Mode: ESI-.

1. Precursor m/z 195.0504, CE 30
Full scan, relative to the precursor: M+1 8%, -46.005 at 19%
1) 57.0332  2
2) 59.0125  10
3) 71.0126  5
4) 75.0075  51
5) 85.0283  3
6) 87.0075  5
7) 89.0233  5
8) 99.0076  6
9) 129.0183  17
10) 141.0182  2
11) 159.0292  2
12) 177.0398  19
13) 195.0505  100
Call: Tentative: Gluconic acid (C6H12O7, [M-H]-), O=C(O)C(O)C(O)C(O)C(O)CO, or a close isomer. Compound class: Organooxygen compounds. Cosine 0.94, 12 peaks. tR 520 s.
Peak assignments: 195.0505 precursor | 177.0398 C6H9O6- (loss of H2O) | 159.0292 C6H7O5- (loss of 2 H2O) | 129.0183 C5H5O4- (loss of CH6O3) | 99.0076 C4H3O3- (loss of C2H8O4) | 89.0233 C3H5O3- | 87.0075 C3H3O3- | 85.0283 C4H5O2- | 75.0075 C2H3O3- | 71.0126 C3H3O2- | 59.0125 C2H3O2- | 57.0332 C3H5O-

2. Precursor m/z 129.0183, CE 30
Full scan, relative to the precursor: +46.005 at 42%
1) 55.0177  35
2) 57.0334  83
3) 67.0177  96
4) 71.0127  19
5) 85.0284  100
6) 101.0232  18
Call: The ion is C5H5O4-. tR 521 s.
Peak assignments: 101.0232 C4H5O3- (loss of CO) | 85.0284 C4H5O2- (loss of CO2) | 71.0127 C3H3O2- (loss of C2H2O2) | 67.0177 C4H3O- (loss of CH2O3) | 57.0334 C3H5O- (loss of C2O3) | 55.0177 C3H3O- (loss of C2H2O3)

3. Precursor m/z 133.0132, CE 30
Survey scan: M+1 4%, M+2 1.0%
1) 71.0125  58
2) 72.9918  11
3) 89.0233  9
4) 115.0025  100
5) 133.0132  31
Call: The ion is C4H5O5-. tR 521 s.
Peak assignments: 133.0132 precursor | 115.0025 C4H3O4- (loss of H2O) | 89.0233 C3H5O3- (loss of CO2) | 72.9918 C2HO3- (loss of C2H4O2) | 71.0125 C3H3O2- (loss of CH2O3)

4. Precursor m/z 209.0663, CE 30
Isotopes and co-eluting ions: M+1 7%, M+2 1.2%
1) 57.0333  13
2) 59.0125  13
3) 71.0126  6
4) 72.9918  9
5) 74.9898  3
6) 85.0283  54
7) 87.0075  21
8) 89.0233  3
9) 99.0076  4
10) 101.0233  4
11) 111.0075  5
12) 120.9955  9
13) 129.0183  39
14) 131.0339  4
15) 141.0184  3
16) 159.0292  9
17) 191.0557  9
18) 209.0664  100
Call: Ion C7H13O7-, likely [M-H]- of C7H14O7; structure open. tR 522 s.
Chance of each structure for C7H14O7 [M-H]-: 2,4,5,6-tetrahydroxy-3-methoxyhexanoic acid, COC(C(O)C(=O)O)C(O)C(O)CO (in silico): 0.12 | COC(CO)C(O)C(O)C(O)C(=O)O (in silico): 0.03 | none of these: 0.85
Peak assignments: 209.0664 precursor | 191.0557 C7H11O6- (loss of H2O) | 159.0292 C6H7O5- (loss of CH6O2) | 141.0184 C6H5O4- (loss of CH8O3) | 131.0339 C5H7O4- (loss of C2H6O3) | 129.0183 C5H5O4- (loss of C2H8O3) | 111.0075 C5H3O3- (loss of C2H10O4) | 101.0233 C4H5O3- | 99.0076 C4H3O3- | 89.0233 C3H5O3- | 87.0075 C3H3O3- | 85.0283 C4H5O2- | 72.9918 C2HO3- | 71.0126 C3H3O2- | 59.0125 C2H3O2- | 57.0333 C3H5O-

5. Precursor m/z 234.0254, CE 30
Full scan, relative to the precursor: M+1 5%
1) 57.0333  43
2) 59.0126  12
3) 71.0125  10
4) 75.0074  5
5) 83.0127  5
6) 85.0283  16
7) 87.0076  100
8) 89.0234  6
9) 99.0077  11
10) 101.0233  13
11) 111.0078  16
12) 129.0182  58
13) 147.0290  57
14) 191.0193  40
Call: Ion C7H8NO8-, likely [M-H]- of C7H9NO8; structure open. tR 522 s.
Peak assignments: 191.0193 C6H7O7- (loss of HNCO) | 147.0290 C5H7O5- (loss of C2HNO3) | 129.0182 C5H5O4- | 111.0078 C5H3O3- | 101.0233 C4H5O3- | 99.0077 C4H3O3- | 89.0234 C3H5O3- | 87.0076 C3H3O3- | 85.0283 C4H5O2- | 83.0127 C4H3O2- | 75.0074 C2H3O3- | 71.0125 C3H3O2- | 59.0126 C2H3O2- | 57.0333 C3H5O-

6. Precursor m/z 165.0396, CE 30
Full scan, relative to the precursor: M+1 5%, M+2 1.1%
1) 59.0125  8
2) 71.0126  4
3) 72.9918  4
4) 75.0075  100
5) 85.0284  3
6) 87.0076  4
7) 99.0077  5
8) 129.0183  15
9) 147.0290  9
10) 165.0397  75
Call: The ion is C5H9O6-. Likely class: Organooxygen compounds. tR 523 s.
Peak assignments: 165.0397 precursor | 147.0290 C5H7O5- (loss of H2O) | 129.0183 C5H5O4- (loss of 2 H2O) | 99.0077 C4H3O3- (loss of CH6O3) | 87.0076 C3H3O3- (loss of C2H6O3) | 75.0075 C2H3O3- (loss of C3H6O3) | 72.9918 C2HO3- (loss of C3H8O3) | 59.0125 C2H3O2-

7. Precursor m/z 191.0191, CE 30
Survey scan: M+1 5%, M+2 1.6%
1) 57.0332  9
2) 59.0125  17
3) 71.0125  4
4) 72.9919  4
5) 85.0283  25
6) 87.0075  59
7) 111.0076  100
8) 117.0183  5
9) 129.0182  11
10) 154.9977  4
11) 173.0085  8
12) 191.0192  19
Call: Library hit: Citric acid; C6H8O7; [M-H]-; O=C(O)CC(O)(CC(=O)O)C(=O)O. Belongs to Organic acids and derivatives > Carboxylic acids and derivatives. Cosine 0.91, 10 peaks. Possibly an in-source product of scan 5. tR 523 s.
Peak assignments: 191.0192 precursor | 173.0085 C6H5O6- (loss of H2O) | 129.0182 C5H5O4- (loss of CH2O3) | 111.0076 C5H3O3- (loss of CH4O4) | 87.0075 C3H3O3- | 85.0283 C4H5O2- | 57.0332 C3H5O-

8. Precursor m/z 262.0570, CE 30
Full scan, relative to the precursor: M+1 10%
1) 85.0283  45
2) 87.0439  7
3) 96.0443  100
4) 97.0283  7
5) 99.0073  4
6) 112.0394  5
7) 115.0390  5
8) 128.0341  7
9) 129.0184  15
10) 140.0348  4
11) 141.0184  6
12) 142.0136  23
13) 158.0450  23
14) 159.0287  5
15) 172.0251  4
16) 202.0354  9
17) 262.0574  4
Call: Ion C9H12NO8-, likely [M-H]- of C9H13NO8; structure open. tR 523 s.
Chance of each structure for C9H13NO8 [M-H]-: Ascorbalamic acid, O=C(O)C1CC(O)(C2(O)OCC(O)C2O)C(=O)N1: 0.27 | O=C1NC(=O)C(C2OC(CO)C(O)C(O)C2O)O1: 0.05 | none of these: 0.68
Peak assignments: 262.0574 precursor | 202.0354 C7H8NO6- (loss of C2H4O2) | 159.0287 C6H7O5- | 158.0450 C6H8NO4- | 142.0136 C5H4NO4- | 141.0184 C6H5O4- | 129.0184 C5H5O4- | 128.0341 C5H6NO3- | 115.0390 C5H7O3- | 112.0394 C5H6NO2- | 97.0283 C5H5O2- | 96.0443 C5H6NO- | 87.0439 C4H7O2- | 85.0283 C4H5O2-

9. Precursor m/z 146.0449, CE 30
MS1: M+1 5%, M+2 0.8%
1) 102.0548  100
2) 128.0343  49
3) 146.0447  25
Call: Ion C5H8NO4-, likely [M-H]- of C5H9NO4; structure open. tR 524 s.
Chance of each structure for C5H9NO4 [M-H]-: glutamic acid, NC(CCC(=O)O)C(=O)O: 0.11 | threo-beta-Methylaspartic acid, CC(C(=O)O)C(N)C(=O)O: 0.04 | none of these: 0.85
Peak assignments: 146.0447 precursor | 128.0343 C5H6NO3- (loss of H2O) | 102.0548 C4H8NO2- (loss of CO2)

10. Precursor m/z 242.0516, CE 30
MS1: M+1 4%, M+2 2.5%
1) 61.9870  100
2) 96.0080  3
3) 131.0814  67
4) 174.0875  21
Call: Unknown. tR 524 s.

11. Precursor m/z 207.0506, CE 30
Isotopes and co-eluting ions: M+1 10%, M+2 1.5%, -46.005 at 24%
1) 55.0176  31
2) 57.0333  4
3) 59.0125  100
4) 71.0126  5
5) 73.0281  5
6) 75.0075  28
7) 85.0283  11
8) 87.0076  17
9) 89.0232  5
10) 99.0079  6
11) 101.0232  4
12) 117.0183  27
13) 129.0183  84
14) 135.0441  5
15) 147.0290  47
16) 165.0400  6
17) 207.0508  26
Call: Level 3: related to the [M+HCOO]- ion of Ribono-1,4-lactone, O=C1OC(CO)C(O)C1O, with +CH2 (+14.0157 Da). (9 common, 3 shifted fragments) Ion C7H11O7-, neutral C6H10O5. The link is tentative. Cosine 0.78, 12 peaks. tR 524 s.
Peak assignments: 207.0508 precursor | 147.0290 C5H7O5- (loss of C2H4O2) | 129.0183 C5H5O4- (loss of C2H6O3) | 101.0232 C4H5O3- | 99.0079 C4H3O3- | 89.0232 C3H5O3- | 85.0283 C4H5O2- | 75.0075 C2H3O3- | 73.0281 C3H5O2- | 71.0126 C3H3O2- | 59.0125 C2H3O2- | 57.0333 C3H5O-

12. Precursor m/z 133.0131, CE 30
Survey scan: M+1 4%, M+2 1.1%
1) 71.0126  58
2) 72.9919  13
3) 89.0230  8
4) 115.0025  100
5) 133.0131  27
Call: The ion is C4H5O5-. tR 525 s.
Peak assignments: 133.0131 precursor | 115.0025 C4H3O4- (loss of H2O) | 89.0230 C3H5O3- (loss of CO2) | 72.9919 C2HO3- (loss of C2H4O2) | 71.0126 C3H3O2- (loss of CH2O3)

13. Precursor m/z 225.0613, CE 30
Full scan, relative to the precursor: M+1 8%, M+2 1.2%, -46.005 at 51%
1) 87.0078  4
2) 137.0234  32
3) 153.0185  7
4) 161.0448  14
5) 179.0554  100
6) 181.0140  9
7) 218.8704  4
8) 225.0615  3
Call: The ion is C7H13O8-. Likely class: Organooxygen compounds. tR 525 s.
Peak assignments: 225.0615 precursor | 179.0554 C6H11O6- (loss of CH2O2) | 161.0448 C6H9O5- (loss of CH2O2 + H2O) | 153.0185 C7H5O4- (loss of H8O4)

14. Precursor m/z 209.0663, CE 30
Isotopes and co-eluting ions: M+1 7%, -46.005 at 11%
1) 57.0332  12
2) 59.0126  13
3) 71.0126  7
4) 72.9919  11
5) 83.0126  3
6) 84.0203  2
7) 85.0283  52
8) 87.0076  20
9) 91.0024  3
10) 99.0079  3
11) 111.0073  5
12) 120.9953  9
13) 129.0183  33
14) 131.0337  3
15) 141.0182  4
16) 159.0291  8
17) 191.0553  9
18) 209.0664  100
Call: The ion is C7H13O7-. tR 526 s.
Peak assignments: 209.0664 precursor | 191.0553 C7H11O6- (loss of H2O) | 159.0291 C6H7O5- (loss of CH6O2) | 141.0182 C6H5O4- (loss of CH8O3) | 131.0337 C5H7O4- (loss of C2H6O3) | 129.0183 C5H5O4- (loss of C2H8O3) | 111.0073 C5H3O3- (loss of C2H10O4) | 99.0079 C4H3O3- | 91.0024 C2H3O4- | 87.0076 C3H3O3- | 85.0283 C4H5O2- | 83.0126 C4H3O2- | 72.9919 C2HO3- | 71.0126 C3H3O2- | 59.0126 C2H3O2- | 57.0332 C3H5O-

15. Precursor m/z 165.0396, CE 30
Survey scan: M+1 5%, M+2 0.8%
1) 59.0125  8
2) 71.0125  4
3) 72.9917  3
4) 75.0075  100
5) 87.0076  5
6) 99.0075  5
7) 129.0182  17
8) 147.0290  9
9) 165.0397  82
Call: The ion is C5H9O6-. Likely class: Organooxygen compounds. tR 526 s.
Peak assignments: 165.0397 precursor | 147.0290 C5H7O5- (loss of H2O) | 129.0182 C5H5O4- (loss of 2 H2O) | 99.0075 C4H3O3- (loss of CH6O3) | 87.0076 C3H3O3- (loss of C2H6O3) | 75.0075 C2H3O3- (loss of C3H6O3) | 59.0125 C2H3O2-

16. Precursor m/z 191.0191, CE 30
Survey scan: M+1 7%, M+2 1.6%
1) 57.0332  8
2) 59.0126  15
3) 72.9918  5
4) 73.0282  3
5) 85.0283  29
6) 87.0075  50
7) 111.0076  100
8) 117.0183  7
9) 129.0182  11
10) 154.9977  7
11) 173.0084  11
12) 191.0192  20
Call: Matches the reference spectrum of Citric acid. Formula C6H8O7, ion [M-H]-, structure O=C(O)CC(O)(CC(=O)O)C(=O)O. Compound class: Organic acids and derivatives > Carboxylic acids and derivatives. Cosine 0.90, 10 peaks. tR 527 s.
Peak assignments: 191.0192 precursor | 173.0084 C6H5O6- (loss of H2O) | 129.0182 C5H5O4- (loss of CH2O3) | 111.0076 C5H3O3- (loss of CH4O4) | 87.0075 C3H3O3- | 85.0283 C4H5O2- | 57.0332 C3H5O-

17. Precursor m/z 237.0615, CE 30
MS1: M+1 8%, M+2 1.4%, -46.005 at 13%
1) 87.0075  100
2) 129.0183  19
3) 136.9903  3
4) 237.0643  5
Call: The ion is C8H13O8-. tR 527 s.
Peak assignments: 129.0183 C5H5O4- | 87.0075 C3H3O3-

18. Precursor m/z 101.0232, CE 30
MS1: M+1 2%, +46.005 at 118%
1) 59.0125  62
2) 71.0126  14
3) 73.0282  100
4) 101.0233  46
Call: The ion is C4H5O3-. tR 527 s.
Peak assignments: 101.0233 precursor | 73.0282 C3H5O2- (loss of CO) | 71.0126 C3H3O2- (loss of CH2O) | 59.0125 C2H3O2- (loss of C2H2O)

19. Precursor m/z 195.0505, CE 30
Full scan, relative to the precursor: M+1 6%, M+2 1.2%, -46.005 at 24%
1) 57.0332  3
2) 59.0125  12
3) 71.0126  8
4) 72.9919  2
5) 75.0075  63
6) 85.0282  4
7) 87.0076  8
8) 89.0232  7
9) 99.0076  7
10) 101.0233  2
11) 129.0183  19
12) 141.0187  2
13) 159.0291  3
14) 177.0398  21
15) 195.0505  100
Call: C6H12O7, [M-H]-: Gluconic acid or an isomer (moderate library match). C(O)C(O)C(O)C(O)C(O)C(=O)O. Belongs to Organic oxygen compounds > Organooxygen compounds. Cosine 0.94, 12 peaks. tR 527 s.
Peak assignments: 195.0505 precursor | 177.0398 C6H9O6- (loss of H2O) | 159.0291 C6H7O5- (loss of 2 H2O) | 129.0183 C5H5O4- (loss of CH6O3) | 99.0076 C4H3O3- (loss of C2H8O4) | 89.0232 C3H5O3- | 87.0076 C3H3O3- | 85.0282 C4H5O2- | 75.0075 C2H3O3- | 72.9919 C2HO3- | 71.0126 C3H3O2- | 59.0125 C2H3O2- | 57.0332 C3H5O-

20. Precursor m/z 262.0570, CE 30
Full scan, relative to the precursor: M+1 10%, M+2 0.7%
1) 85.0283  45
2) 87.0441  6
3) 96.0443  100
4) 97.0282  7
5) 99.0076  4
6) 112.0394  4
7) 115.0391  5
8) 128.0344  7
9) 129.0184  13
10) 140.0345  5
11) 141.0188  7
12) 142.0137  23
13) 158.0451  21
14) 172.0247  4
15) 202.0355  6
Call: Ion C9H12NO8-, likely [M-H]- of C9H13NO8; structure open. tR 527 s.
Chance of each structure for C9H13NO8 [M-H]-: Ascorbalamic acid, O=C(O)C1CC(O)(C2(O)OCC(O)C2O)C(=O)N1: 0.27 | O=C1NC(=O)C(C2OC(CO)C(O)C(O)C2O)O1: 0.05 | none of these: 0.68
Peak assignments: 158.0451 C6H8NO4- | 142.0137 C5H4NO4- | 141.0188 C6H5O4- | 140.0345 C6H6NO3- | 129.0184 C5H5O4- | 128.0344 C5H6NO3- | 115.0391 C5H7O3- | 97.0282 C5H5O2- | 96.0443 C5H6NO- | 87.0441 C4H7O2- | 85.0283 C4H5O2-

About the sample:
Source: Arabidopsis thaliana
MS platform: Thermo Q Exactive HF hybrid Orbitrap
Material: plant tissue
Method: HILIC amide, negative mode
Project: Arabidopsis Nit1 knockout metabolomics
